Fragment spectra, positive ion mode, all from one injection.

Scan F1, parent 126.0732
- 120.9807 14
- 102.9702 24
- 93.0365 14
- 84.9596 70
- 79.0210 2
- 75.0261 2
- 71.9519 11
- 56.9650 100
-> Not annotated. It comes off at 3.0 min.

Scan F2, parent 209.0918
- 192.0656 48 (C10H10NO3+ loss of NH3)
- 174.0545 10 (C10H8NO2+ loss of H2O + NH3)
- 163.0864 10 (C9H11N2O+ loss of CH2O2)
- 150.0552 13 (C8H8NO2+ loss of C2H5NO)
- 147.0634 7
- 146.0601 48 (C9H8NO+ loss of CH5NO2)
- 136.0758 23 (C8H10NO+ from *CC(=O)c1ccccc1N)
- 132.0445 17 (C8H6NO+ loss of C2H7NO2)
- 120.0444 30 (C7H6NO+ from *C(=O)c1ccccc1N)
- 118.0650 36 (C8H8N+ loss of C2H5NO3)
- 99.0077 7 (C4H3O3+ loss of C6H10N2)
- 95.0491 16 (C6H7O+ loss of C4H6N2O2)
- 94.0651 100 (C6H8N+ from *c1ccccc1N)
- 91.0544 16 (C7H7+ loss of C3H6N2O3)
- 74.0236 32 (C2H4NO2+ loss of C8H9NO)
- 65.0388 14 (C5H5+ loss of C5H8N2O3)
- 57.0702 8
- 56.9650 15
- 53.0389 7 (C4H5+ loss of C6H8N2O3)
- 53.0025 11 (C3HO+ loss of C7H12N2O2)
- 51.0234 25 (C4H3+ loss of C6H10N2O3)
- 50.0155 18 (C4H2+•)
-> Neutral formula C10H12N2O3 ([M+H]+); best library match Kynurenine, SMILES Nc1ccccc1C(=O)CC(N)C(=O)O. Class: Organooxygen compounds. It comes off at 3.1 min.

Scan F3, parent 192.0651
- 192.0654 14 (precursor)
- 174.0548 26 (C10H8NO2+ loss of H2O)
- 167.9768 9
- 150.0550 23 (C8H8NO2+ loss of C2H2O)
- 147.0633 9
- 146.0600 100 (C9H8NO+ loss of CH2O2)
- 132.0444 21 (C8H6NO+ loss of C2H4O2)
- 120.0444 11 (C7H6NO+ loss of C3H4O2)
- 118.0651 14 (C8H8N+ loss of C2H2O3)
- 116.9659 13
- 104.0493 15 (C7H6N+ loss of C3H4O3)
- 99.0076 15 (C4H3O3+ loss of C6H7N)
- 95.0492 9 (C6H7O+ loss of C4H3NO2)
- 94.0652 37 (C6H8N+ loss of C4H2O3)
- 91.0543 18 (C7H7+ loss of C3H3NO3)
- 74.0151 7
- 63.9425 12
- 56.9651 7
- 53.0389 6 (C4H5+ loss of C6H5NO3)
- 53.0026 18 (C3HO+ loss of C7H9NO2)
- 51.0233 28 (C4H3+ loss of C6H7NO3)
- 50.0155 17 (C4H2+•)
-> Composition C10H10NO3+; not identified further. (p = 1.00). It comes off at 3.1 min.

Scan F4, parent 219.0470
- 219.0473 51 (precursor)
- 202.0524 3
- 194.9443 18
- 141.0003 45 (C6H5O2S+ loss of C6H6)
- 116.9659 3
- 116.0528 8
- 105.0446 17
- 99.0263 4
- 96.0525 6
- 95.0491 100 (C6H7O+ loss of C6H4OS)
- 78.0462 3
- 77.0386 9 (C6H5+ loss of C6H6O2S)
- 63.9426 12
- 58.9952 6 (C2H3S+ loss of C10H8O2)
- 58.0654 3
- 56.9651 21
- 55.0181 3
- 53.0389 47 (C4H5+ loss of C8H6O2S)
- 53.0025 3
- 52.0266 3
- 51.0233 65 (C4H3+ loss of C8H8O2S)
- 50.0155 45 (C4H2+•)
-> Composition C12H11O2S+; not identified further. Class: Benzene and substituted derivatives. (p = 1.00). It comes off at 3.2 min.

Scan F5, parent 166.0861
- 143.9956 5
- 121.0840 3
- 120.9806 8
- 120.0807 100 (C8H10N+ phenylalanine immonium)
- 107.0493 3
- 103.0542 55 (C8H7+ loss of CH5NO2)
- 102.9702 25
- 93.0696 4 (C7H9+ from *Cc1ccccc1)
- 91.0544 6 (C7H7+ benzyl/tropylium)
- 84.9597 65
- 79.0544 5 (C6H7+ from *c1ccccc1)
- 73.9912 4
- 63.9425 5
- 57.0702 18 (C4H9+ loss of C5H3NO2)
- 56.9651 98
- 53.0025 5 (C3HO+ loss of C6H11NO)
- 51.0233 27 (C4H3+ loss of C5H9NO2)
- 50.0155 24 (C4H2+•)
-> Best structure, with high confidence: Phenylalanine, NC(Cc1ccccc1)C(=O)O (C9H11NO2, [M+H]+). (p = 0.92). It comes off at 3.4 min.
Ranked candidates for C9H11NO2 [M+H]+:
- 92% Phenylalanine, NC(Cc1ccccc1)C(=O)O
- 8% something else

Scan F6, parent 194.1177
- 194.1177 84 (precursor)
- 135.0443 48 (C8H7O2+ loss of C3H9N)
- 107.0851 21 (C8H11+ loss of C3H5NO2)
- 107.0489 87 (C7H7O+ loss of C4H9NO)
- 95.0495 24 (C6H7O+ loss of C5H9NO)
- 93.0700 41 (C7H9+ loss of C4H7NO2)
- 84.0808 27 (C5H10N+ loss of C6H6O2)
- 81.0700 38 (C6H9+ loss of C5H7NO2)
- 79.0545 43 (C6H7+ loss of C5H9NO2)
- 70.0652 100 (C4H8N+ loss of C7H8O2)
- 67.0545 78 (C5H7+ loss of C6H9NO2)
- 66.9386 32
- 58.9752 19
- 58.0654 26 (C3H8N+ loss of C8H8O2)
- 56.9649 23
- 55.0546 40 (C4H7+ loss of C7H9NO2)
- 53.0389 25 (C4H5+ loss of C7H11NO2)
- 53.0025 33 (C3HO+ loss of C8H15NO)
- 51.0233 40 (C4H3+ loss of C7H13NO2)
- 50.0156 30 (C4H2+•)
-> Composition C11H16NO2+; not identified further. (p = 1.00). It comes off at 3.5 min.
Ranked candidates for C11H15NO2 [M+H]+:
- 24% 3,4-Methylenedioxy-N-methylamphetamine (MDMA), CNC(C)Cc1ccc2c(c1)OCO2
- 5% CC1=C(C2CC2)OC2CCCN2C1=O
- 71% something else

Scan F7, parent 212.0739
- 212.0736 33 (precursor)
- 170.0271 7 (C7H8NO2S+ loss of C3H6)
- 142.0041 2
- 141.0004 52 (C6H5O2S+ loss of C4H9N)
- 105.0446 14
- 97.0078 2
- 96.0526 5
- 95.0491 100 (C6H7O+ loss of C4H7NOS)
- 88.0755 4 (C4H10NO+ loss of C6H4OS)
- 77.0384 9 (C6H5+ loss of C4H9NO2S)
- 74.0150 3
- 71.0731 5
- 70.0652 37 (C4H8N+ loss of C6H6O2S)
- 67.0542 2
- 56.9650 19
- 55.0545 12 (C4H7+ loss of C6H7NO2S)
- 55.0182 3
- 53.0389 47 (C4H5+ loss of C6H9NO2S)
- 53.0025 7 (C3HO+ loss of C7H13NOS)
- 52.0266 4
- 51.0233 64 (C4H3+ loss of C6H11NO2S)
- 50.0155 49 (C4H2+•)
-> Best ion formula, uncertain: C10H14NO2S+. (p = 0.54). It comes off at 3.5 min.
Ranked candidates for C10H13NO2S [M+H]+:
- 44% 1-(benzenesulfonyl)pyrrolidine, O=S(=O)(c1ccccc1)N1CCCC1
- 56% something else

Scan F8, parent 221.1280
- 221.1287 100 (precursor)
- 175.0867 5 (C10H11N2O+ loss of C2H6O)
- 136.0391 33 (C7H6NO2+ loss of C5H11N)
- 132.0447 7 (C8H6NO+ loss of C4H11NO)
- 108.0444 58 (C6H6NO+ loss of C6H11NO)
- 95.0488 5 (C6H7O+ loss of C6H10N2O)
- 91.9240 6
- 90.9767 21
- 86.0884 5
- 84.0807 28 (C5H10N+ loss of C7H7NO2)
- 80.0495 26 (C5H6N+ loss of C7H11NO2)
- 63.0233 5 (C5H3+ loss of C7H14N2O2)
- 62.8893 4
- 56.9651 8
- 56.0497 7 (C3H6N+ loss of C9H11NO2)
- 53.0389 29 (C4H5+ loss of C8H12N2O2)
- 51.0233 24 (C4H3+ loss of C8H14N2O2)
- 50.0154 6 (C4H2+•)
-> Ion C12H17N2O2+, likely [M+H]+ of C12H16N2O2; structure open. (p = 0.96). It comes off at 3.5 min.
Ranked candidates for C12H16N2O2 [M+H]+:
- 6% 4-(piperidin-1-ylamino)benzoic acid, O=C(O)c1ccc(NN2CCCCC2)cc1
- 5% 1-[(2-nitrophenyl)methyl]piperidine, O=[N+]([O-])c1ccccc1CN1CCCCC1
- 89% something else

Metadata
Organism or sample type: Homo sapiens
Acquired on: Q Exactive
Study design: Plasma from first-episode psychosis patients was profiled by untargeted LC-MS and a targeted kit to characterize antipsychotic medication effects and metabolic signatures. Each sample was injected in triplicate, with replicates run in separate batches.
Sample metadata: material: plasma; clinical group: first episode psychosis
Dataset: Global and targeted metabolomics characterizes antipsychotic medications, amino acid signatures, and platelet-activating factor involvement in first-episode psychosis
